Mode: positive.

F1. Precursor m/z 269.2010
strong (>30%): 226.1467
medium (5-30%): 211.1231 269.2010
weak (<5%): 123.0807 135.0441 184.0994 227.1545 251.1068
Likely formula C18H24N2 ([M+H]+, ion C18H25N2+). RT = 3.4 min.
Peaks: m/z 211.1231 C14H15N2+ loss of C4H10; m/z 226.1467 C15H18N2+•; m/z 269.2010 C18H25N2+ (precursor)
Candidates for C18H24N2 [M+H]+, with the chance of each: 22% 4-N-phenyl-1-N,4-N-di(propan-2-yl)benzene-1,4-diamine, CC(C)Nc1ccc(N(c2ccccc2)C(C)C)cc1; 3% N-propan-2-yl-4-[4-(propan-2-ylamino)phenyl]aniline, CC(C)Nc1ccc(-c2ccc(NC(C)C)cc2)cc1; 75% something else

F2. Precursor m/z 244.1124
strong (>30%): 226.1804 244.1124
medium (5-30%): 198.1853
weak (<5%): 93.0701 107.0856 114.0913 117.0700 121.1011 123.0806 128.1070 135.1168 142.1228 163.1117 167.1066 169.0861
No annotation. RT = 3.6 min

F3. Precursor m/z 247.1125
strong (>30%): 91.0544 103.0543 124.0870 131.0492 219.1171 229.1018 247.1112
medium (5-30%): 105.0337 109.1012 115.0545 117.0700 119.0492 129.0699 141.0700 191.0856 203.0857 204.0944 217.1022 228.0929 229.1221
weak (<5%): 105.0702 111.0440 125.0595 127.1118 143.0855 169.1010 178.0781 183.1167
Composition C18H15O+; not identified further. RT = 3.5 min.
Peaks: m/z 91.0544 C7H7+ loss of C11H8O; m/z 103.0543 C8H7+ loss of C10H8O; m/z 105.0337 C7H5O+ loss of C11H10; m/z 115.0545 C9H7+ loss of C9H8O; m/z 117.0700 C9H9+ loss of C9H6O; m/z 119.0492 C8H7O+ loss of C10H8; m/z 129.0699 C10H9+ loss of C8H6O; m/z 131.0492 C9H7O+ loss of C9H8; m/z 141.0700 C11H9+ loss of C7H6O; m/z 191.0856 C15H11+ loss of C3H4O; m/z 203.0857 C16H11+ loss of C2H4O; m/z 217.1022 C17H13+ loss of CH2O; m/z 219.1171 C17H15+ loss of CO; m/z 229.1018 C18H13+ loss of H2O; m/z 247.1112 C18H15O+ (precursor)

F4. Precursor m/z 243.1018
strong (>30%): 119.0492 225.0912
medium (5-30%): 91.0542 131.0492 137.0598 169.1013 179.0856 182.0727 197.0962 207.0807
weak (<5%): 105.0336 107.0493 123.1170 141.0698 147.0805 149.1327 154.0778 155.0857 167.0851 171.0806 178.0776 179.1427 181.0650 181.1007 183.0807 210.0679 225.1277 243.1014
Composition C15H15O3+; not identified further. Possibly formed in the source. RT = 3.7 min.
Peaks: m/z 91.0542 C7H7+ loss of C8H8O3; m/z 119.0492 C8H7O+ loss of C7H8O2; m/z 131.0492 C9H7O+ loss of C6H8O2; m/z 137.0598 C8H9O2+ loss of C7H6O; m/z 169.1013 C13H13+ loss of C2H2O3; m/z 179.0856 C14H11+ loss of CH2O2 + H2O; m/z 197.0962 C14H13O+ loss of CH2O2; m/z 207.0807 C15H11O+ loss of 2 H2O; m/z 225.0912 C15H13O2+ loss of H2O; m/z 243.1014 C15H15O3+ (precursor)

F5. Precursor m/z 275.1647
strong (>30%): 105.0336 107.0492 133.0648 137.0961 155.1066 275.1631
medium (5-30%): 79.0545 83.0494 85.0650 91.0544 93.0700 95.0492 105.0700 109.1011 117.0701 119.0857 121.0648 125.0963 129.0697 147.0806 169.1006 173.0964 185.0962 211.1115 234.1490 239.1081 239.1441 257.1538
Composition C17H23O3+; not identified further. RT = 3.6 min.
Peaks: m/z 79.0545 C6H7+ loss of C11H16O3; m/z 83.0494 C5H7O+ loss of C12H16O2; m/z 85.0650 C5H9O+ loss of C12H14O2; m/z 91.0544 C7H7+ loss of C10H16O3; m/z 93.0700 C7H9+ loss of C10H14O3; m/z 95.0492 C6H7O+ loss of C11H16O2; m/z 105.0336 C7H5O+ loss of C10H18O2; m/z 105.0700 C8H9+ loss of C9H14O3; m/z 107.0492 C7H7O+ loss of C10H16O2; m/z 109.1011 C8H13+ loss of C9H10O3; m/z 117.0701 C9H9+ loss of C8H14O3; m/z 119.0857 C9H11+ loss of C8H12O3; m/z 121.0648 C8H9O+ loss of C9H14O2; m/z 125.0963 C8H13O+ loss of C9H10O2; m/z 129.0697 C10H9+ loss of C7H14O3; m/z 133.0648 C9H9O+ loss of C8H14O2; m/z 137.0961 C9H13O+ loss of C8H10O2; m/z 147.0806 C10H11O+ loss of C7H12O2; m/z 155.1066 C9H15O2+ loss of C8H8O; m/z 169.1006 C13H13+ loss of C4H10O3; m/z 173.0964 C12H13O+ loss of C5H10O2; m/z 185.0962 C13H13O+ loss of C4H10O2; m/z 211.1115 C15H15O+ loss of C2H8O2; m/z 239.1441 C17H19O+ loss of 2 H2O; m/z 257.1538 C17H21O2+ loss of H2O; m/z 275.1631 C17H23O3+ (precursor)

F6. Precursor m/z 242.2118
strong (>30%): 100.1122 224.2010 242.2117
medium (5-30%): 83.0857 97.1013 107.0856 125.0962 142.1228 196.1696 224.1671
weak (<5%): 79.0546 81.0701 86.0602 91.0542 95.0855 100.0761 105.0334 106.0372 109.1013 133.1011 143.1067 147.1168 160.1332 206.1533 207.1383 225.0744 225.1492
Likely formula C14H27NO2 ([M+H]+, ion C14H28NO2+). RT = 3.5 min.
Peaks: m/z 83.0857 C6H11+ loss of C8H17NO2; m/z 97.1013 C7H13+ loss of C7H15NO2; m/z 100.1122 C6H14N+ loss of C8H14O2; m/z 107.0856 C8H11+ loss of C6H17NO2; m/z 125.0962 C8H13O+ loss of C6H15NO; m/z 142.1228 C8H16NO+ loss of C6H12O; m/z 196.1696 C12H22NO+ loss of C2H6O; m/z 224.2010 C14H26NO+ loss of H2O; m/z 242.2117 C14H28NO2+ (precursor)
Candidates for C14H27NO2 [M+H]+, with the chance of each: 15% O=C(CCCCCCCO)NC1CCCCC1 (in silico); 85% something else

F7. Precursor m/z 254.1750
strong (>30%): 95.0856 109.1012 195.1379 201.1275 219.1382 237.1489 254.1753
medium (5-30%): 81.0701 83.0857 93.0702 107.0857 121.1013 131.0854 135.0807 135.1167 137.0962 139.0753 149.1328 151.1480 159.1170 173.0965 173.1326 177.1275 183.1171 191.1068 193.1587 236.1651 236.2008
Composition C14H24NO3+; not identified further. RT = 3.5 min.
Peaks: m/z 81.0701 C6H9+ loss of C8H15NO3; m/z 83.0857 C6H11+ loss of C8H13NO3; m/z 93.0702 C7H9+ loss of C7H15NO3; m/z 95.0856 C7H11+ loss of C7H13NO3; m/z 107.0857 C8H11+ loss of C6H13NO3; m/z 109.1012 C8H13+ loss of C6H11NO3; m/z 121.1013 C9H13+ loss of C5H11NO3; m/z 131.0854 C10H11+ loss of C4H13NO3; m/z 135.0807 C9H11O+ loss of C5H13NO2; m/z 135.1167 C10H15+ loss of C4H9NO3; m/z 137.0962 C9H13O+ loss of C5H11NO2; m/z 139.0753 C8H11O2+ loss of C6H13NO; m/z 149.1328 C11H17+ loss of C3H7NO3; m/z 151.1480 C11H19+ loss of C3H5NO3; m/z 159.1170 C12H15+ loss of C2H9NO3; m/z 173.0965 C12H13O+ loss of C2H11NO2; m/z 173.1326 C13H17+ loss of CH7NO3; m/z 177.1275 C12H17O+ loss of C2H7NO2; m/z 183.1171 C14H15+ loss of H9NO3; m/z 191.1068 C12H15O2+ loss of C2H9NO; m/z 193.1587 C13H21O+ loss of CH3NO2; m/z 195.1379 C12H19O2+ loss of C2H5NO; m/z 201.1275 C14H17O+ loss of 2 H2O + NH3; m/z 219.1382 C14H19O2+ loss of H2O + NH3; m/z 236.1651 C14H22NO2+ loss of H2O; m/z 237.1489 C14H21O3+ loss of NH3; m/z 254.1753 C14H24NO3+ (precursor)

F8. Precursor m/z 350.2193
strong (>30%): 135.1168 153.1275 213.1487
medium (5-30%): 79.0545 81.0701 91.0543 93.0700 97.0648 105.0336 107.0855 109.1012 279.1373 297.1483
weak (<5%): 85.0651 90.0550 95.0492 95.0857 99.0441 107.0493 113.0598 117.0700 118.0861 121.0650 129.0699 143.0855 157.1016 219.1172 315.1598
Likely formula C16H28O7 ([M+NH4]+, ion C16H32NO7+). RT = 3.6 min.
Peaks: m/z 79.0545 C6H7+; m/z 81.0701 C6H9+; m/z 91.0543 C7H7+; m/z 93.0700 C7H9+; m/z 95.0492 C6H7O+; m/z 95.0857 C7H11+; m/z 97.0648 C6H9O+; m/z 99.0441 C5H7O2+; m/z 105.0336 C7H5O+; m/z 107.0493 C7H7O+; m/z 107.0855 C8H11+; m/z 109.1012 C8H13+; m/z 113.0598 C6H9O2+; m/z 121.0650 C8H9O+; m/z 135.1168 C10H15+; m/z 153.1275 C10H17O+ loss of C6H15NO6; m/z 213.1487 C12H21O3+ loss of C4H11NO4

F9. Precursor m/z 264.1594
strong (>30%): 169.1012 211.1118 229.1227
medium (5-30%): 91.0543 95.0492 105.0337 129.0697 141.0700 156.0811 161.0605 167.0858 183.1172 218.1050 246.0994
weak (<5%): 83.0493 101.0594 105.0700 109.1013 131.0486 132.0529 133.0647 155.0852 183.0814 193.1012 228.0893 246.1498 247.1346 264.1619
Composition C15H22NO3+; not identified further. RT = 3.5 min.
Peaks: m/z 91.0543 C7H7+ loss of C8H15NO3; m/z 95.0492 C6H7O+ loss of C9H15NO2; m/z 105.0337 C7H5O+ loss of C8H17NO2; m/z 109.1013 C8H13+ loss of C7H9NO3; m/z 129.0697 C10H9+ loss of C5H13NO3; m/z 141.0700 C11H9+ loss of C4H13NO3; m/z 155.0852 C12H11+ loss of C3H11NO3; m/z 161.0605 C10H9O2+ loss of C5H13NO; m/z 167.0858 C13H11+ loss of C2H11NO3; m/z 169.1012 C13H13+ loss of C2H9NO3; m/z 183.0814 C13H11O+ loss of C2H11NO2; m/z 183.1172 C14H15+ loss of CH7NO3; m/z 211.1118 C15H15O+ loss of 2 H2O + NH3; m/z 229.1227 C15H17O2+ loss of H2O + NH3; m/z 264.1619 C15H22NO3+ (precursor)

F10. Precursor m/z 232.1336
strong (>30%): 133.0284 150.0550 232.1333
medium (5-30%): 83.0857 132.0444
Likely formula C14H17NO2 ([M+H]+, ion C14H18NO2+). RT = 3.5 min.
Peaks: m/z 83.0857 C6H11+ loss of C8H7NO2; m/z 132.0444 C8H6NO+ loss of C6H12O; m/z 133.0284 C8H5O2+ loss of C6H13N; m/z 150.0550 C8H8NO2+ loss of C6H10; m/z 232.1333 C14H18NO2+ (precursor)
Candidates for C14H17NO2 [M+H]+, with the chance of each: 31% 3-(cyclohexylamino)-3H-2-benzofuran-1-one, O=C1OC(NC2CCCCC2)c2ccccc21; 3% 2-cyclohexyl-3-hydroxy-3H-isoindol-1-one, O=C1c2ccccc2C(O)N1C1CCCCC1; 66% something else

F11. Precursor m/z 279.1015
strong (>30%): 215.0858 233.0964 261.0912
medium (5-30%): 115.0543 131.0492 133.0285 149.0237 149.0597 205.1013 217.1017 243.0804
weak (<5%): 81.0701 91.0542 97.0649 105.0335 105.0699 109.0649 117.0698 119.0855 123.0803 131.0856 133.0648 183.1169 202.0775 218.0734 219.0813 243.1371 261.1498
Composition C18H15O3+; not identified further. RT = 3.5 min.
Peaks: m/z 105.0699 C8H9+ loss of C10H6O3; m/z 115.0543 C9H7+ loss of C9H8O3; m/z 131.0492 C9H7O+ loss of C9H8O2; m/z 133.0285 C8H5O2+ loss of C10H10O; m/z 149.0237 C8H5O3+ loss of C10H10; m/z 149.0597 C9H9O2+ loss of C9H6O; m/z 205.1013 C16H13+ loss of C2H2O3; m/z 215.0858 C17H11+ loss of CH2O2 + H2O; m/z 217.1017 C17H13+ loss of CH2O3; m/z 219.0813 C16H11O+ loss of C2H4O2; m/z 233.0964 C17H13O+ loss of CH2O2; m/z 243.0804 C18H11O+ loss of 2 H2O; m/z 261.0912 C18H13O2+ loss of H2O

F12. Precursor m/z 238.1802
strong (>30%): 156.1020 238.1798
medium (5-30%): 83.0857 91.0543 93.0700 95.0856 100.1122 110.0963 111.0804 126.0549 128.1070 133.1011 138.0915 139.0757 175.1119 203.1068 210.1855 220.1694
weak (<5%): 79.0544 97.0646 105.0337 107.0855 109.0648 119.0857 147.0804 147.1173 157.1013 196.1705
Composition C14H24NO2+; not identified further. RT = 3.4 min.
Peaks: m/z 79.0544 C6H7+ loss of C8H17NO2; m/z 83.0857 C6H11+ loss of C8H13NO2; m/z 91.0543 C7H7+ loss of C7H17NO2; m/z 93.0700 C7H9+ loss of C7H15NO2; m/z 95.0856 C7H11+ loss of C7H13NO2; m/z 97.0646 C6H9O+ loss of C8H15NO; m/z 100.1122 C6H14N+ loss of C8H10O2; m/z 105.0337 C7H5O+ loss of C7H19NO; m/z 107.0855 C8H11+ loss of C6H13NO2; m/z 110.0963 C7H12N+ loss of C7H12O2; m/z 111.0804 C7H11O+ loss of C7H13NO; m/z 126.0549 C6H8NO2+ loss of C8H16; m/z 128.1070 C7H14NO+ loss of C7H10O; m/z 133.1011 C10H13+ loss of C4H11NO2; m/z 138.0915 C8H12NO+ loss of C6H12O; m/z 139.0757 C8H11O2+ loss of C6H13N; m/z 156.1020 C8H14NO2+ loss of C6H10; m/z 175.1119 C12H15O+ loss of C2H9NO; m/z 196.1705 C12H22NO+ loss of C2H2O; m/z 210.1855 C13H24NO+ loss of CO; m/z 220.1694 C14H22NO+ loss of H2O; m/z 238.1798 C14H24NO2+ (precursor)

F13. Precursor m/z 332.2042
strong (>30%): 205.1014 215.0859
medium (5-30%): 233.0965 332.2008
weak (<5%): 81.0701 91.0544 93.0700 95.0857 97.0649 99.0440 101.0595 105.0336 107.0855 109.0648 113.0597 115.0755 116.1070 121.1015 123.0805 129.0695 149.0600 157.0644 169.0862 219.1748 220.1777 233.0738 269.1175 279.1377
Not annotated. RT = 3.6 min

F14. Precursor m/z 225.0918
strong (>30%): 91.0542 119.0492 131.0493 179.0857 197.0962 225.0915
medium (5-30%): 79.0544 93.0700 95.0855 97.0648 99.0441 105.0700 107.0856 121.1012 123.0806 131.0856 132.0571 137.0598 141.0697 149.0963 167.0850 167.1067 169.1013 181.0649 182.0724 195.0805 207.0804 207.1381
Composition C15H13O2+; not identified further. RT = 3.4 min.
Peaks: m/z 79.0544 C6H7+ loss of C9H6O2; m/z 91.0542 C7H7+ loss of C8H6O2; m/z 93.0700 C7H9+ loss of C8H4O2; m/z 99.0441 C5H7O2+ loss of C10H6; m/z 105.0700 C8H9+ loss of C7H4O2; m/z 119.0492 C8H7O+ loss of C7H6O; m/z 131.0493 C9H7O+ loss of C6H6O; m/z 132.0571 C9H8O+•; m/z 137.0598 C8H9O2+ loss of C7H4; m/z 141.0697 C11H9+ loss of C4H4O2; m/z 167.0850 C13H11+ loss of C2H2O2; m/z 169.1013 C13H13+ loss of C2O2; m/z 179.0857 C14H11+ loss of CH2O2; m/z 181.0649 C13H9O+ loss of C2H4O; m/z 182.0724 C13H10O+•; m/z 195.0805 C14H11O+ loss of CH2O; m/z 197.0962 C14H13O+ loss of CO; m/z 207.0804 C15H11O+ loss of H2O; m/z 225.0915 C15H13O2+ (precursor)

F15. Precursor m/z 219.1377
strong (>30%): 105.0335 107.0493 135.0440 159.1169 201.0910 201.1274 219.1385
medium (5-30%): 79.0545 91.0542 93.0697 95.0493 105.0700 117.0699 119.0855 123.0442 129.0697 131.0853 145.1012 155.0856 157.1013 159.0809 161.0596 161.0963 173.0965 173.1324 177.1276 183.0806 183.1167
Composition C14H19O2+; not identified further. RT = 3.6 min.
Peaks: m/z 79.0545 C6H7+ loss of C8H12O2; m/z 91.0542 C7H7+ loss of C7H12O2; m/z 93.0697 C7H9+ loss of C7H10O2; m/z 95.0493 C6H7O+ loss of C8H12O; m/z 105.0335 C7H5O+ loss of C7H14O; m/z 105.0700 C8H9+ loss of C6H10O2; m/z 107.0493 C7H7O+ loss of C7H12O; m/z 117.0699 C9H9+ loss of C5H10O2; m/z 119.0855 C9H11+ loss of C5H8O2; m/z 123.0442 C7H7O2+ loss of C7H12; m/z 129.0697 C10H9+ loss of C4H10O2; m/z 131.0853 C10H11+ loss of C4H8O2; m/z 135.0440 C8H7O2+ loss of C6H12; m/z 145.1012 C11H13+ loss of C3H6O2; m/z 155.0856 C12H11+ loss of C2H8O2; m/z 157.1013 C12H13+ loss of C2H6O2; m/z 159.0809 C11H11O+ loss of C3H8O; m/z 159.1169 C12H15+ loss of C2H4O2; m/z 161.0596 C10H9O2+ loss of C4H10; m/z 161.0963 C11H13O+ loss of C3H6O; m/z 173.0965 C12H13O+ loss of C2H6O; m/z 173.1324 C13H17+ loss of CH2O2; m/z 177.1276 C12H17O+ loss of C2H2O; m/z 183.1167 C14H15+ loss of 2 H2O; m/z 201.1274 C14H17O+ loss of H2O; m/z 219.1385 C14H19O2+ (precursor)

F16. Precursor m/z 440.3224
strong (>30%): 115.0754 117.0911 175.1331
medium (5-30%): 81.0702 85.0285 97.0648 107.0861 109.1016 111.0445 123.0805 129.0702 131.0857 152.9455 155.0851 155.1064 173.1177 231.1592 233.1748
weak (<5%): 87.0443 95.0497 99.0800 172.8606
Likely formula C21H42O8 ([M+NH4]+, ion C21H46NO8+). Likely class: Organooxygen compounds. RT = 3.6 min.
Peaks: m/z 81.0702 C6H9+; m/z 85.0285 C4H5O2+; m/z 87.0443 C4H7O2+; m/z 95.0497 C6H7O+; m/z 97.0648 C6H9O+; m/z 99.0800 C6H11O+; m/z 107.0861 C8H11+; m/z 109.1016 C8H13+; m/z 111.0445 C6H7O2+; m/z 115.0754 C6H11O2+; m/z 117.0911 C6H13O2+; m/z 129.0702 C10H9+; m/z 131.0857 C10H11+; m/z 155.0851 C12H11+; m/z 155.1064 C9H15O2+; m/z 173.1177 C9H17O3+; m/z 175.1331 C9H19O3+; m/z 231.1592 C12H23O4+; m/z 233.1748 C12H25O4+
Candidates for C21H42O8 [M+NH4]+, with the chance of each: 13% CC(O)COC(C)COC(C)COC(C)COC(C)COC(C)COCC1CO1 (in silico); 87% something else

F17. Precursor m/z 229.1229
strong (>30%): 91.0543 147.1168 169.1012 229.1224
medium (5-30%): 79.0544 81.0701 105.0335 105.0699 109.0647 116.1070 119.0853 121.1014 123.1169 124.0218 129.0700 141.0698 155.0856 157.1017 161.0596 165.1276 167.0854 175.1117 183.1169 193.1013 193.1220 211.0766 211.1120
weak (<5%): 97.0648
Composition C15H17O2+; not identified further. RT = 3.5 min.
Peaks: m/z 79.0544 C6H7+ loss of C9H10O2; m/z 81.0701 C6H9+ loss of C9H8O2; m/z 91.0543 C7H7+ loss of C8H10O2; m/z 97.0648 C6H9O+ loss of C9H8O; m/z 105.0335 C7H5O+ loss of C8H12O; m/z 105.0699 C8H9+ loss of C7H8O2; m/z 109.0647 C7H9O+ loss of C8H8O; m/z 119.0853 C9H11+ loss of C6H6O2; m/z 121.1014 C9H13+ loss of C6H4O2; m/z 129.0700 C10H9+ loss of C5H8O2; m/z 141.0698 C11H9+ loss of C4H8O2; m/z 147.1168 C11H15+ loss of C4H2O2; m/z 155.0856 C12H11+ loss of C3H6O2; m/z 157.1017 C12H13+ loss of C3H4O2; m/z 161.0596 C10H9O2+ loss of C5H8; m/z 167.0854 C13H11+ loss of C2H6O2; m/z 169.1012 C13H13+ loss of C2H4O2; m/z 175.1117 C12H15O+ loss of C3H2O; m/z 183.1169 C14H15+ loss of CH2O2; m/z 193.1013 C15H13+ loss of 2 H2O; m/z 211.1120 C15H15O+ loss of H2O; m/z 229.1224 C15H17O2+ (precursor)

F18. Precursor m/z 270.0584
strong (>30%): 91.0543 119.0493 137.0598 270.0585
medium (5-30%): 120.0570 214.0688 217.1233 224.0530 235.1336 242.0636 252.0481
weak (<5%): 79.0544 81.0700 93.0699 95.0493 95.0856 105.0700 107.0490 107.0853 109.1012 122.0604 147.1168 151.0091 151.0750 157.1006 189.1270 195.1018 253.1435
Likely formula C15H11NO2S ([M+H]+, ion C15H12NO2S+). RT = 3.5 min.
Peaks: m/z 91.0543 C7H7+ loss of C8H5NO2S; m/z 119.0493 C8H7O+ loss of C7H5NOS; m/z 120.0570 C8H8O+•; m/z 214.0688 C13H12NS+ loss of C2O2; m/z 224.0530 C14H10NS+ loss of CH2O2; m/z 242.0636 C14H12NOS+ loss of CO; m/z 252.0481 C15H10NOS+ loss of H2O; m/z 270.0585 C15H12NO2S+ (precursor)
Candidates for C15H11NO2S [M+H]+, with the chance of each: 9% O=C(COc1nc2ccccc2s1)c1ccccc1 (in silico); 5% 3-phenacyl-1,3-benzothiazol-2-one, O=C(Cn1c(=O)sc2ccccc21)c1ccccc1; 86% something else

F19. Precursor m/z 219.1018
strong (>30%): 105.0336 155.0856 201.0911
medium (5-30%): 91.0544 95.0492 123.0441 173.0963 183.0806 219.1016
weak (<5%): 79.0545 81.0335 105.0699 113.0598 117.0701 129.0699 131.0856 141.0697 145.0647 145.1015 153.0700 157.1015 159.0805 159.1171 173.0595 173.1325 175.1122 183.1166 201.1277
Composition C13H15O3+; not identified further. RT = 3.5 min.
Peaks: m/z 79.0545 C6H7+ loss of C7H8O3; m/z 91.0544 C7H7+ loss of C6H8O3; m/z 95.0492 C6H7O+ loss of C7H8O2; m/z 105.0336 C7H5O+ loss of C6H10O2; m/z 123.0441 C7H7O2+ loss of C6H8O; m/z 129.0699 C10H9+ loss of C3H6O3; m/z 155.0856 C12H11+ loss of CH2O2 + H2O; m/z 157.1015 C12H13+ loss of CH2O3; m/z 173.0963 C12H13O+ loss of CH2O2; m/z 183.0806 C13H11O+ loss of 2 H2O; m/z 201.0911 C13H13O2+ loss of H2O; m/z 219.1016 C13H15O3+ (precursor)

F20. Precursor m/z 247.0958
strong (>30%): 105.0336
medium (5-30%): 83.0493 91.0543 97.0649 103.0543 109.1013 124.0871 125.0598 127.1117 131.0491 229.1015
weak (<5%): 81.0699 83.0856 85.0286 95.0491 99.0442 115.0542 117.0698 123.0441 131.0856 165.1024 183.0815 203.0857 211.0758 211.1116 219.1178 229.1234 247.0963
Likely formula C14H14O4 ([M+H]+, ion C14H15O4+). RT = 3.4 min.
Peaks: m/z 83.0493 C5H7O+ loss of C9H8O3; m/z 91.0543 C7H7+ loss of C7H8O4; m/z 95.0491 C6H7O+ loss of C8H8O3; m/z 97.0649 C6H9O+ loss of C8H6O3; m/z 103.0543 C8H7+ loss of C6H8O4; m/z 105.0336 C7H5O+ loss of C7H10O3; m/z 125.0598 C7H9O2+ loss of C7H6O2; m/z 131.0491 C9H7O+ loss of C5H8O3; m/z 247.0963 C14H15O4+ (precursor)

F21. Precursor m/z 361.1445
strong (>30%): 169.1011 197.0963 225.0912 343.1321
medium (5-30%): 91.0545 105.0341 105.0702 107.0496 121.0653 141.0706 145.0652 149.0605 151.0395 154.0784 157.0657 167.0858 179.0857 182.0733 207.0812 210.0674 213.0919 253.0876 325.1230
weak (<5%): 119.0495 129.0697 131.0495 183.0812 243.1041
Composition C23H21O4+; not identified further. Possibly formed in the source. RT = 3.5 min.
Peaks: m/z 91.0545 C7H7+; m/z 105.0341 C7H5O+; m/z 105.0702 C8H9+; m/z 107.0496 C7H7O+; m/z 119.0495 C8H7O+; m/z 121.0653 C8H9O+; m/z 129.0697 C10H9+; m/z 131.0495 C9H7O+; m/z 141.0706 C11H9+; m/z 145.0652 C10H9O+; m/z 149.0605 C9H9O2+; m/z 151.0395 C8H7O3+; m/z 157.0657 C11H9O+; m/z 167.0858 C13H11+ loss of C10H10O4; m/z 169.1011 C13H13+ loss of C10H8O4; m/z 179.0857 C14H11+ loss of C9H10O4; m/z 182.0733 C13H10O+•; m/z 183.0812 C13H11O+ loss of C10H10O3; m/z 197.0963 C14H13O+ loss of C9H8O3; m/z 207.0812 C15H11O+ loss of C8H10O3; m/z 213.0919 C14H13O2+ loss of C9H8O2; m/z 225.0912 C15H13O2+ loss of C8H8O2; m/z 325.1230 C23H17O2+ loss of 2 H2O; m/z 343.1321 C23H19O3+ loss of H2O

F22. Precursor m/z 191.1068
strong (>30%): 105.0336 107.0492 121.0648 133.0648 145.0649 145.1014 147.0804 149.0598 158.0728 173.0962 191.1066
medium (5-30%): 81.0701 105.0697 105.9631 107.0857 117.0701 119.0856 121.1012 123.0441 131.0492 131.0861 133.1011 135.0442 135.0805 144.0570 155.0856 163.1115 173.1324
Composition C12H15O2+; not identified further. RT = 3.4 min.
Peaks: m/z 81.0701 C6H9+ loss of C6H6O2; m/z 105.0336 C7H5O+ loss of C5H10O; m/z 105.0697 C8H9+ loss of C4H6O2; m/z 107.0492 C7H7O+ loss of C5H8O; m/z 107.0857 C8H11+ loss of C4H4O2; m/z 117.0701 C9H9+ loss of C3H6O2; m/z 119.0856 C9H11+ loss of C3H4O2; m/z 121.0648 C8H9O+ loss of C4H6O; m/z 121.1012 C9H13+ loss of C3H2O2; m/z 123.0441 C7H7O2+ loss of C5H8; m/z 131.0492 C9H7O+ loss of C3H8O; m/z 131.0861 C10H11+ loss of C2H4O2; m/z 133.0648 C9H9O+ loss of C3H6O; m/z 133.1011 C10H13+ loss of C2H2O2; m/z 135.0442 C8H7O2+ loss of C4H8; m/z 135.0805 C9H11O+ loss of C3H4O; m/z 145.0649 C10H9O+ loss of C2H6O; m/z 145.1014 C11H13+ loss of CH2O2; m/z 147.0804 C10H11O+ loss of C2H4O; m/z 149.0598 C9H9O2+ loss of C3H6; m/z 155.0856 C12H11+ loss of 2 H2O; m/z 158.0728 C11H10O+•; m/z 163.1115 C11H15O+ loss of CO; m/z 173.0962 C12H13O+ loss of H2O; m/z 191.1066 C12H15O2+ (precursor)

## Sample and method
Organism or sample type: Marinobacter
Mass spectrometer: Q Exactive
Preparation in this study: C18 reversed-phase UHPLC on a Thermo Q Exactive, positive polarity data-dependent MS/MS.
Treatment: iron 3 mM
Study: Bacterial inhibitory zone exp 20190118
Keywords: bacteria
